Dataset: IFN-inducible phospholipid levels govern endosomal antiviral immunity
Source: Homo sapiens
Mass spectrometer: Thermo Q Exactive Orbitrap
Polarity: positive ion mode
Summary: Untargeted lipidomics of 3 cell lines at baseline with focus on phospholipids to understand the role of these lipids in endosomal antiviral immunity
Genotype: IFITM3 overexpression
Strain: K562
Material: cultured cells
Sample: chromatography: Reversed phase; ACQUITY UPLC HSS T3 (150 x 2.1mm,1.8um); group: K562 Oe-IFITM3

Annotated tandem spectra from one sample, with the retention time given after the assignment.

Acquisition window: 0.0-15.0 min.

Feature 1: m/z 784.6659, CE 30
Major (above 20% of base peak) at m/z 184.0734, 264.2683.
Moderate (5-20%) at m/z 265.2716, 86.0969, 227.1283 [C12H19O4+], 59.0613, 92.0781.
Minor (below 5%) at m/z 282.2775, 252.2688, 97.1015.
ID: Head-group and chain ions give hexosylceramide: HexCer 18:1;O2/22:0, C46H89NO8, [M+H]+. Retention time: 10.6 min.

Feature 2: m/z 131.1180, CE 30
Major (above 20% of base peak) at m/z 86.0970 [C5H12N+ (loss of CH3NO)], 90.0919 [C4H12NO+ (loss of C2H3N)], 72.0815 [C4H10N+ (loss of C2H5NO)], 88.1126 [C5H14N+ (loss of HNCO)].
Moderate (5-20%) at m/z 58.0660 [C3H8N+ (loss of C3H7NO)], 100.1125, 115.1360, 114.1280, 87.1002, 73.0655 [C4H9O+ (loss of C2H6N2)].
ID: Ion formula C6H15N2O+; adduct and structure open. Class: Organonitrogen compounds. Retention time: 12.7 min.

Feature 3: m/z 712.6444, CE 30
Major (above 20% of base peak) at m/z 57.0708 [C4H9+], 71.0863 [C5H11+], 95.0861 [C7H11+], 495.4410, 109.1015 [C8H13+], 85.1019 [C6H13+], 439.3780, 467.4069, 81.0704 [C6H9+], 183.1738.
ID: triacylglycerol; TG 40:0; C43H82O6; [M+NH4]+. Only the total of carbons and double bonds is known. Retention time: 11.4 min.

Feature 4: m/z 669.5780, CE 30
Major (above 20% of base peak) at m/z 59.0613 [C2H7N2+].
Moderate (5-20%) at m/z 283.2626, 102.1281 [C6H16N+], 311.2919.
Minor (below 5%) at m/z 60.0452, 60.0645.
ID: Ion formula C39H77N2O6+; adduct and structure open. This ion alone may not settle the call. Retention time: 10.7 min.

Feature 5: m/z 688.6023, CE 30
Major (above 20% of base peak) at m/z 369.3514, 147.1168 [C11H15+], 95.0858 [C7H11+], 665.1129, 370.3535, 397.8537, 161.1324 [C12H17+], 329.7462, 311.3738.
ID: Lipid: CE 20:5 (C47H74O2, [M+NH4]+). Retention time: 12.0 min.

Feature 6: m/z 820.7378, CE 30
Major (above 20% of base peak) at m/z 95.0860 [C7H11+], 549.4867, 81.0705 [C6H9+], 521.4564, 109.1016 [C8H13+], 69.0706 [C5H9+], 83.0862 [C6H11+], 121.1015 [C9H13+], 97.1016 [C7H13+], 135.1168 [C10H15+].
ID: [M+NH4]+ of TG 48:2, C51H94O6 (rule-based lipid annotation). Retention time: 11.6 min.

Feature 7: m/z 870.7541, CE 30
Major (above 20% of base peak) at m/z 95.0861 [C7H11+], 109.1016 [C8H13+], 81.0706 [C6H9+], 85.1017 [C6H13+], 93.0703 [C7H9+], 92.0740, 92.0797, 549.4891 [C35H65O4+], 69.0707 [C5H9+], 83.0862 [C6H11+].
ID: Ion formula C55H100NO6+; adduct and structure open. Retention time: 11.6 min.

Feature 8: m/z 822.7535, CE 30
Major (above 20% of base peak) at m/z 551.5036, 95.0861 [C7H11+], 81.0706 [C6H9+], 71.0863 [C5H11+], 109.1015 [C8H13+], 537.4880, 85.1017 [C6H13+], 83.0861 [C6H11+], 565.5219 [C36H69O4+], 123.1169 [C9H15+].
ID: triacylglycerol; TG 48:1; C51H96O6; [M+NH4]+. Sum composition; the individual chains are not resolved. Retention time: 11.8 min.

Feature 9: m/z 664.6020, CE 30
Major (above 20% of base peak) at m/z 369.3515, 161.1325 [C12H17+], 147.1167 [C11H15+], 135.1170 [C10H15+], 109.1016 [C8H13+], 370.3542, 95.0860 [C7H11+], 81.0705 [C6H9+], 175.1483 [C13H19+].
Moderate (5-20%) at m/z 243.2108 [C18H27+].
ID: Fragments are those of a cholesteryl ester. Mass fits CE 18:3, C45H74O2, as [M+NH4]+. Retention time: 12.1 min.

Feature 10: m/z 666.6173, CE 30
Major (above 20% of base peak) at m/z 369.3515, 92.0802, 92.0745, 161.1324 [C12H17+], 135.1158, 147.1168 [C11H15+], 160.8965.
ID: Fragments are those of a cholesteryl ester. Mass fits CE 18:2, C45H76O2, as [M+NH4]+. Retention time: 12.3 min.

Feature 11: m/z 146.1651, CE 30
Major (above 20% of base peak) at m/z 72.0815 [C4H10N+ (loss of C3H10N2)], 104.1074, 86.0970 [C5H12N+ (loss of C2H8N2)], 58.0660 [C3H8N+ (loss of C4H12N2)], 102.1281 [C6H16N+ (loss of CH4N2)], 100.1125 [C6H14N+ (loss of CH6N2)], 112.1124.
Moderate (5-20%) at m/z 88.1126 [C5H14N+ (loss of C2H6N2)], 129.1387 [C7H17N2+ (loss of NH3)], 146.1651 [precursor].
ID: Likely formula C7H19N3 ([M+H]+, ion C7H20N3+). Retention time: 13.6 min.
Possible structures for C7H19N3 [M+H]+ (probability): spermidine, NCCCCNCCCN, p=49%; other, p=51%

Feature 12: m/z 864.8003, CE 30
Major (above 20% of base peak) at m/z 95.0860 [C7H11+], 71.0862 [C5H11+], 92.0769, 81.0706 [C6H9+], 85.1017 [C6H13+], 83.0863 [C6H11+], 97.1017 [C7H13+], 577.5184, 109.1016 [C8H13+], 565.5153.
ID: Likely formula C54H102O6 ([M+NH4]+, ion C54H106NO6+). Class: Glycerolipids. Retention time: 12.0 min.

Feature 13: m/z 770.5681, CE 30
Major (above 20% of base peak) at m/z 184.0735 [C5H15NO4P+].
Moderate (5-20%) at m/z 629.5516 [C41H73O4+], 86.0970 [C5H12N+], 59.0612, 95.0861 [C7H11+], 146.9819, 71.0863 [C5H11+], 81.0706 [C6H9+], 93.0706 [C7H9+], 57.0706 [C4H9+].
ID: Ion formula C43H81NO8P+; adduct and structure open. Class: Glycerophospholipids. Retention time: 10.2 min.

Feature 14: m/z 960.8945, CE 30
Major (above 20% of base peak) at m/z 95.0860 [C7H11+], 81.0704 [C6H9+], 661.6131, 109.1017 [C8H13+], 83.0862 [C6H11+], 97.1015 [C7H13+], 577.5156, 67.0549 [C5H7+], 69.0707 [C5H9+], 662.6188.
ID: Ion formula probably C61H118NO6+. Retention time: 12.3 min.

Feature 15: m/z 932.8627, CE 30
Major (above 20% of base peak) at m/z 95.0860 [C7H11+], 633.5812, 605.5501, 81.0706 [C6H9+], 109.1015 [C8H13+], 83.0862 [C6H11+], 97.1017 [C7H13+], 631.5685 [C41H75O4+], 69.0706 [C5H9+], 67.0550 [C5H7+].
ID: Level 3: TG 56:2 | C59H110O6 | [M+NH4]+. Retention time: 12.1 min.

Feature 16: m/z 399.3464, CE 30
Major (above 20% of base peak) at m/z 119.0493 [C8H7O+], 92.0759, 111.0444 [C6H7O2+], 129.0544 [C6H9O3+], 71.0865 [C5H11+], 57.0707 [C4H9+], 59.0613, 136.9399, 185.2079.
ID: Likely formula C24H46O4 ([M+H]+, ion C24H47O4+). Class: Fatty Acyls. Retention time: 11.9 min.

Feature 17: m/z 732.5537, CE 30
Major (above 20% of base peak) at m/z 184.0733 [C5H15NO4P+], 591.5350, 92.0778, 592.5358.
Moderate (5-20%) at m/z 81.0704 [C6H9+], 95.0861 [C7H11+], 83.0859 [C6H11+], 57.0709 [C4H9+], 121.1018 [C9H13+], 69.0706 [C5H9+].
ID: Ion formula C40H79NO8P+; adduct and structure open. Class: Glycerophospholipids. Retention time: 10.2 min.

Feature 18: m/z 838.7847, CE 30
Major (above 20% of base peak) at m/z 71.0863 [C5H11+], 565.5236, 95.0860 [C7H11+], 85.1021 [C6H13+], 81.0705 [C6H9+], 97.1018 [C7H13+], 109.1017 [C8H13+], 566.5217, 83.0863 [C6H11+], 579.5375 [C37H71O4+].
ID: Likely formula C52H100O6 ([M+NH4]+, ion C52H104NO6+). Class: Glycerolipids. Retention time: 12.0 min.

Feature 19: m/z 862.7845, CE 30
Major (above 20% of base peak) at m/z 563.5043 [C36H67O4+], 95.0861 [C7H11+], 81.0705 [C6H9+], 83.0860 [C6H11+], 109.1014 [C8H13+], 97.1016 [C7H13+], 69.0706 [C5H9+], 92.0771, 67.0551 [C5H7+], 121.1013 [C9H13+].
ID: [M+NH4]+ of TG 51:2, C54H100O6 (rule-based lipid annotation). Retention time: 11.8 min.

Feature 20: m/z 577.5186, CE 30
Major (above 20% of base peak) at m/z 57.0707 [C4H9+], 109.1017 [C8H13+], 71.0861 [C5H11+], 92.0741, 92.0799, 83.0863 [C6H11+], 81.0705 [C6H9+], 67.0550 [C5H7+], 69.0708 [C5H9+], 95.0862 [C7H11+].
ID: Ion formula C37H69O4+; adduct and structure open. Retention time: 11.9 min.

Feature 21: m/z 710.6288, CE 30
Major (above 20% of base peak) at m/z 59.0613, 411.3467, 57.0707 [C4H9+], 85.1017 [C6H13+], 95.0860 [C7H11+], 92.0759, 493.4243, 109.1013 [C8H13+], 81.0705 [C6H9+].
Moderate (5-20%) at m/z 97.1013 [C7H13+].
ID: triacylglycerol; TG 40:1; C43H80O6; [M+NH4]+. Retention time: 11.2 min.

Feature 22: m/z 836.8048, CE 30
Major (above 20% of base peak) at m/z 71.0863 [C5H11+], 85.1018 [C6H13+], 83.0862 [C6H11+], 69.0707 [C5H9+], 97.1017 [C7H13+], 95.0861 [C7H11+], 81.0707 [C6H9+].
Moderate (5-20%) at m/z 563.5391, 109.1016 [C8H13+], 551.5021.
ID: Likely formula C53H102O5 ([M+NH4]+, ion C53H106NO5+). Class: Glycerolipids. Retention time: 12.1 min.

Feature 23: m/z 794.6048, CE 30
Major (above 20% of base peak) at m/z 184.0733 [C5H15NO4P+].
Moderate (5-20%) at m/z 86.0972 [C5H12N+], 655.5691 [C43H75O4+], 185.0765, 199.7853.
Minor (below 5%) at m/z 377.6605, 647.8047, 220.2685, 185.9898, 124.9386.
ID: [M+H]+ of PC O-38:5, C46H84NO7P (rule-based lipid annotation). Retention time: 10.2 min.

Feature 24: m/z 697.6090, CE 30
Major (above 20% of base peak) at m/z 59.0613 [C2H7N2+].
Moderate (5-20%) at m/z 369.3510, 147.1169 [C11H15+], 92.0796, 95.0862 [C7H11+].
Minor (below 5%) at m/z 60.0453 [C2H6NO+], 60.0646, 97.1017 [C7H13+], 71.0865 [C5H11+], 92.0745.
ID: Ion formula C41H81N2O6+; adduct and structure open. This ion alone may not settle the call. Retention time: 11.0 min.

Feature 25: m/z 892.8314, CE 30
Major (above 20% of base peak) at m/z 95.0861 [C7H11+], 81.0705 [C6H9+], 71.0862 [C5H11+], 593.5500, 83.0860 [C6H11+], 85.1018 [C6H13+], 591.5308, 605.5489, 97.1017 [C7H13+], 109.1017 [C8H13+].
ID: Ion formula C56H110NO6+; adduct and structure open. Retention time: 12.1 min.

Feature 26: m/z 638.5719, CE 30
Major (above 20% of base peak) at m/z 339.2896, 283.2628, 59.0612, 83.0862 [C6H11+], 81.0705 [C6H9+], 95.0861 [C7H11+].
Moderate (5-20%) at m/z 92.0773, 340.2934, 603.5341, 69.0707 [C5H9+].
ID: [M+NH4]+ of DG 18:1_18:1, C39H72O5 (rule-based lipid annotation). Retention time: 10.6 min.

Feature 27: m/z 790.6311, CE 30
Major (above 20% of base peak) at m/z 184.0733 [C5H15NO4P+].
Moderate (5-20%) at m/z 185.0766, 86.0969 [C5H12N+], 92.0769.
Minor (below 5%) at m/z 124.9997, 59.0613.
ID: Lipid: PC 36:0 (C44H88NO8P, [M+H]+). Retention time: 10.7 min.

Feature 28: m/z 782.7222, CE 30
Major (above 20% of base peak) at m/z 57.0708 [C4H9+], 109.1015 [C8H13+], 71.0863 [C5H11+], 509.4573 [C32H61O4+], 95.0855 [C7H11+], 92.0756, 523.4710, 674.4832, 85.1017 [C6H13+], 538.4913.
ID: Ion formula C48H96NO6+; adduct and structure open. Class: Glycerolipids. Retention time: 11.8 min.

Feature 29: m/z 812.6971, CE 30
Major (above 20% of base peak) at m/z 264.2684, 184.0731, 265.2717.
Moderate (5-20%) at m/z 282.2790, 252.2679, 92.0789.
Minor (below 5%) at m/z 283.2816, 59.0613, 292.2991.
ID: Lipid: HexCer 18:1;O2/24:0 (C48H93NO8, [M+H]+). Retention time: 10.8 min.

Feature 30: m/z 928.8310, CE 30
Major (above 20% of base peak) at m/z 95.0860 [C7H11+], 81.0705 [C6H9+], 629.5480, 109.1016 [C8H13+], 121.1015 [C9H13+], 83.0860 [C6H11+], 69.0707 [C5H9+], 67.0550 [C5H7+], 605.5470, 97.1015 [C7H13+].
ID: Likely formula C59H106O6 ([M+NH4]+, ion C59H110NO6+). Retention time: 11.9 min.

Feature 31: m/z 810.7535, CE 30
Major (above 20% of base peak) at m/z 71.0862 [C5H11+], 537.4863, 95.0861 [C7H11+], 109.1013 [C8H13+], 57.0707 [C4H9+], 85.1017 [C6H13+], 81.0705 [C6H9+], 551.5063 [C35H67O4+], 97.1018 [C7H13+], 162.1040 [C11H14O+•].
ID: Likely formula C50H96O6 ([M+NH4]+, ion C50H100NO6+). Class: Glycerolipids. Retention time: 11.9 min.

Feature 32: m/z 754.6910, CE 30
Major (above 20% of base peak) at m/z 95.0861 [C7H11+], 71.0862 [C5H11+], 509.4539, 57.0707 [C4H9+], 495.4393, 92.0753, 123.1173 [C9H15+], 97.1013 [C7H13+], 445.3068, 81.0703 [C6H9+].
ID: Ion formula probably C46H92NO6+. Retention time: 11.6 min.

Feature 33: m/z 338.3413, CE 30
Major (above 20% of base peak) at m/z 97.1017 [C7H13+], 95.0860 [C7H11+], 59.0612, 109.1015 [C8H13+], 83.0859 [C6H11+], 69.0707 [C5H9+], 57.0707 [C4H9+], 338.3423 [precursor], 81.0707 [C6H9+], 87.0277.
ID: Ion formula C22H44NO+; adduct and structure open. Class: Fatty Acyls. Retention time: 12.6 min.

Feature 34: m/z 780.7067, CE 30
Major (above 20% of base peak) at m/z 95.0859 [C7H11+], 509.4559, 271.0498, 57.0708 [C4H9+], 81.0705 [C6H9+], 83.0862 [C6H11+], 97.1017 [C7H13+], 109.1015 [C8H13+], 69.0706 [C5H9+], 71.0863 [C5H11+].
ID: Ion formula C48H94NO6+; adduct and structure open. Class: Glycerolipids. Retention time: 11.5 min.

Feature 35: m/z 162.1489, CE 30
Major (above 20% of base peak) at m/z 61.0293 [C2H5O2+], 118.1229, 102.1281, 102.0918, 101.0965 [C6H13O+ (loss of C2H7NO)], 72.0815, 162.1484 [precursor], 100.1126, 104.1074.
Moderate (5-20%) at m/z 83.0861 [C6H11+ (loss of C2H9NO2)].
ID: Ion formula C8H20NO2+; adduct and structure open. Retention time: 13.6 min.

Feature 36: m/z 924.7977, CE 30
Major (above 20% of base peak) at m/z 95.0859 [C7H11+], 81.0705 [C6H9+], 83.0862 [C6H11+], 109.1015 [C8H13+], 111.0443 [C6H7O2+], 97.1018 [C7H13+], 69.0707 [C5H9+], 67.0551 [C5H7+], 577.5193, 71.0862 [C5H11+].
ID: Ion formula probably C59H106NO6+. Retention time: 11.7 min.

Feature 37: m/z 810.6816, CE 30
Major (above 20% of base peak) at m/z 184.0733, 264.2683.
Moderate (5-20%) at m/z 265.2716, 86.0969, 282.2787, 146.9814, 252.2688 [C17H34N+].
Minor (below 5%) at m/z 92.0772, 125.0003, 626.5828.
ID: Lipid: HexCer 18:1;O2/24:1 (C48H91NO8, [M+H]+). Retention time: 10.6 min.

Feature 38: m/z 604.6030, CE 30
Major (above 20% of base peak) at m/z 264.2683, 265.2715, 282.2781.
Moderate (5-20%) at m/z 59.0613, 236.2357, 57.0707 [C4H9+], 67.0552 [C5H7+], 97.1016 [C7H13+], 369.9350, 170.0599.
ID: Fragments are those of a ceramide. Mass fits Cer 18:1;O2/22:0, C40H79NO3, as [M+H-H2O]+. Retention time: 10.9 min.

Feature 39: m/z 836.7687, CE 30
Major (above 20% of base peak) at m/z 95.0860 [C7H11+], 81.0705 [C6H9+], 71.0863 [C5H11+], 563.5007, 69.0706 [C5H9+], 577.5184, 83.0862 [C6H11+], 109.1014 [C8H13+], 59.0612, 97.1017 [C7H13+].
ID: Ion formula C52H102NO6+; adduct and structure open. Class: Glycerolipids. Retention time: 11.8 min.

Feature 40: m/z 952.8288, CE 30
Major (above 20% of base peak) at m/z 95.0861 [C7H11+], 81.0706 [C6H9+], 111.0440 [C6H7O2+], 69.0707 [C5H9+], 67.0550 [C5H7+], 109.1016 [C8H13+], 97.1017 [C7H13+], 121.1016 [C9H13+], 85.1018 [C6H13+], 71.0864 [C5H11+].
ID: Ion formula probably C61H110NO6+. Retention time: 11.8 min.

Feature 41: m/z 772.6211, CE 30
Major (above 20% of base peak) at m/z 184.0733 [C5H15NO4P+].
Moderate (5-20%) at m/z 86.0969 [C5H12N+], 185.0767.
Minor (below 5%) at m/z 125.0005.
ID: Lipid: PC O-36:2 (C44H86NO7P, [M+H]+). Retention time: 10.5 min.
